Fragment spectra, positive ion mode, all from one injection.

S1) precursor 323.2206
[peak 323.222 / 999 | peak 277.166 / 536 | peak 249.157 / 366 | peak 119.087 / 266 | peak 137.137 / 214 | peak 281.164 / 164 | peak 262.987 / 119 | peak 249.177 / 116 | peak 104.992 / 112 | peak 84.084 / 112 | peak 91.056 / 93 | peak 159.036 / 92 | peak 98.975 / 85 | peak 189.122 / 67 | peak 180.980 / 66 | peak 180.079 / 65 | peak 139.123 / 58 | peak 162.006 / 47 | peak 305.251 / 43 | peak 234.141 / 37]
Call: Unknown. It comes off at 1.0 min.

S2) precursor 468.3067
[peak 468.307 / 999 precursor | peak 184.073 / 208 C5H15NO4P+ | peak 450.297 / 72 C22H45NO6P+ loss of H2O | peak 283.182 / 68 | peak 104.108 / 39 C5H14NO+ | peak 283.169 / 36 C12H28O5P+ loss of C10H19NO2 | peak 86.100 / 22 | peak 89.067 / 16 | peak 386.973 / 15 | peak 100.113 / 14 C6H14N+ | peak 124.999 / 14 | peak 391.222 / 11 | peak 141.086 / 10 | peak 133.085 / 9 | peak 195.119 / 8 | peak 102.128 / 8 | peak 166.061 / 7 | peak 88.114 / 7 | peak 285.223 / 6 | peak 184.106 / 5]
Call: Lipid: LPC 14:0 (C22H46NO7P, [M+H]+). Branching and the place of the chain on the backbone are not determined. It comes off at 1.0 min.

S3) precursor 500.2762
[peak 500.276 / 999 precursor | peak 359.257 / 294 C23H35O3+ loss of C2H8NO4P | peak 482.265 / 150 C25H41NO6P+ loss of H2O | peak 328.263 / 26 | peak 359.291 / 14 | peak 328.280 / 13 | peak 145.099 / 13 | peak 457.229 / 13 | peak 201.165 / 13 C15H21+ | peak 131.086 / 12 C10H11+ | peak 483.222 / 11 | peak 187.146 / 11 | peak 119.087 / 11 | peak 374.974 / 10 | peak 93.074 / 9 | peak 171.116 / 8 | peak 483.188 / 7 | peak 91.053 / 7 | peak 88.116 / 7 | peak 285.217 / 6 | peak 62.065 / 6 | peak 175.111 / 6 | peak 105.071 / 6 | peak 197.121 / 6 | peak 159.116 / 6]
Call: Fragments are those of a lysophosphatidylethanolamine. Mass fits LPE 20:5, C25H42NO7P, as [M+H]+. It comes off at 1.0 min.

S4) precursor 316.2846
[peak 281.248 / 999 C18H33O2+ loss of H2O + NH3 | peak 299.255 / 512 | peak 263.239 / 256 C18H31O+ loss of 2 H2O + NH3 | peak 245.227 / 192 C18H29+ loss of H9NO3 | peak 316.285 / 167 precursor | peak 155.143 / 53 C10H19O+ loss of C8H19NO2 | peak 253.252 / 52 | peak 71.087 / 46 | peak 95.087 / 41 C7H11+ | peak 235.241 / 40 | peak 123.118 / 40 | peak 57.074 / 38 | peak 151.111 / 38 | peak 67.057 / 37 | peak 141.129 / 36 | peak 155.100 / 35 | peak 69.073 / 35 | peak 147.117 / 34 | peak 97.101 / 32 | peak 119.090 / 31 | peak 149.134 / 30 | peak 111.116 / 30 | peak 109.103 / 30 | peak 121.104 / 29 | peak 235.213 / 29 | peak 165.164 / 29 | peak 81.071 / 29 | peak 181.161 / 28]
Call: Likely formula C18H34O3 ([M+NH4]+, ion C18H38NO3+). Likely class: Fatty Acyls. It comes off at 1.1 min.
Ranked candidates for C18H34O3 [M+NH4]+: 10-Oxooctadecanoic acid, CCCCCCCCC(=O)CCCCCCCCC(=O)O 0.19 | FA 18:1+1O, CCCCCCCCC1OC1CCCCCCCC(=O)O 0.13 | 9-Oxooctadecanoic acid, CCCCCCCCCC(=O)CCCCCCCC(=O)O 0.10 | 8-oxo-octadecanoic acid, CCCCCCCCCCC(=O)CCCCCCC(=O)O 0.03 | 12-Oxooctadecanoic acid, CCCCCCC(=O)CCCCCCCCCCC(=O)O 0.03 | not listed 0.52

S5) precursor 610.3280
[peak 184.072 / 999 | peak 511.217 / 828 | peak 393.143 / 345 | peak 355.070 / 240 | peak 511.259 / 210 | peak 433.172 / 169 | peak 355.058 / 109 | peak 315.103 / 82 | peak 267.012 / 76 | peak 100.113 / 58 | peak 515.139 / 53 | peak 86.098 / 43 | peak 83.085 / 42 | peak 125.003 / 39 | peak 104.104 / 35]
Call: Unassigned. It comes off at 1.1 min.

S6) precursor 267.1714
[peak 98.985 / 999 H4O4P+ loss of C12H24 | peak 267.172 / 545 precursor | peak 211.109 / 289 C8H20O4P+ loss of C4H8 | peak 155.047 / 254 C4H12O4P+ loss of C8H16 | peak 80.975 / 76 H2O3P+ loss of C12H26O]
Call: C12H27O4P, seen as [M+H]+; assigned to Tributyl phosphate, CCCCOP(=O)(OCCCC)OCCCC. Likely class: Organic phosphoric acids and derivatives. It comes off at 1.1 min.
Ranked candidates for C12H27O4P [M+H]+: Tributyl phosphate, CCCCOP(=O)(OCCCC)OCCCC 0.92 | not listed 0.08

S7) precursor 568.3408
[peak 568.339 / 999 precursor | peak 184.073 / 390 C5H15NO4P+ | peak 550.329 / 195 C30H49NO6P+ loss of H2O | peak 104.108 / 71 C5H14NO+ | peak 125.000 / 26 C2H6O4P+ | peak 566.533 / 19 | peak 86.098 / 16 | peak 166.062 / 10 | peak 258.110 / 9]
Call: [M+H]+ of LPC 22:6, C30H50NO7P (rule-based lipid annotation). It comes off at 1.2 min.

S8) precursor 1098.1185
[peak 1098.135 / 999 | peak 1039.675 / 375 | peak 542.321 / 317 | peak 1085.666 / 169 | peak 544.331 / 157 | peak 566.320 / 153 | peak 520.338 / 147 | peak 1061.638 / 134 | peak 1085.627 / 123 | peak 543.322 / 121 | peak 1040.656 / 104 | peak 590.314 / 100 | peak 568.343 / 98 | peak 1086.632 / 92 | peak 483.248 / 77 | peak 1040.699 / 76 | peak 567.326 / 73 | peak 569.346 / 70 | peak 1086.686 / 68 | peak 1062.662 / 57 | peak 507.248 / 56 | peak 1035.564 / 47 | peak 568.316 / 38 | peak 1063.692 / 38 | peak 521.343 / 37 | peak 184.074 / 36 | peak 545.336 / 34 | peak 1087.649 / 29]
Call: No confident match or formula. It comes off at 1.3 min.

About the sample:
Source: Mus musculus
This injection: health: diabetic; enos background: +/+; genotype: db/db; material: plasma
Study: Metabolomics Workbench ST000672 - GNPS - Diabetic Microvascular Plasma/Tissue Comparison (part II)
Accession: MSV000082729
